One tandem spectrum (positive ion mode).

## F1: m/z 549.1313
Peak: 70.0652, Intensity: 0.11 "C4H8N+" | Peak: 86.0965, Intensity: 0.04 "C5H12N+" | Peak: 116.0700, Intensity: 0.05 "C5H10NO2+" | Peak: 181.0870, Intensity: 0.03 | Peak: 199.0249, Intensity: 0.04 | Peak: 229.1563, Intensity: 0.05 | Peak: 230.1129, Intensity: 0.06 | Peak: 230.9971, Intensity: 0.07 | Peak: 246.1692, Intensity: 0.04 | Peak: 261.0097, Intensity: 0.06 | Peak: 291.1466, Intensity: 0.06 | Peak: 359.1380, Intensity: 0.03 | Peak: 441.1062, Intensity: 0.04 | Peak: 459.1159, Intensity: 0.03 | Peak: 469.0993, Intensity: 0.07 "C19H14FN8O6+ loss of C2H8OS" | Peak: 473.0773, Intensity: 0.05 "C18H14FN8O5S+ loss of C3H8O2" | Peak: 487.1127, Intensity: 0.04 | Peak: 501.0723, Intensity: 0.11 "C19H14FN8O6S+ loss of C2H8O" | Peak: 502.0772, Intensity: 0.04 | Peak: 531.1216, Intensity: 0.11 "C21H20FN8O6S+ loss of H2O" | Peak: 532.1258, Intensity: 0.03 | Peak: 549.1305, Intensity: 1.00 "precursor"
Assignment: Best formula C21H21FN8O7S as [M+H]+; not identified further. Elutes at 459 s.

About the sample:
Species: Burkholderia
Instrument: impact
Medium: LB
Strain: Burkholderia cenocepacia K56-2
Genotype: hmgA variant
Extract: solid-phase extraction
Dataset: Burkholderia trimethoprim LB
Accession: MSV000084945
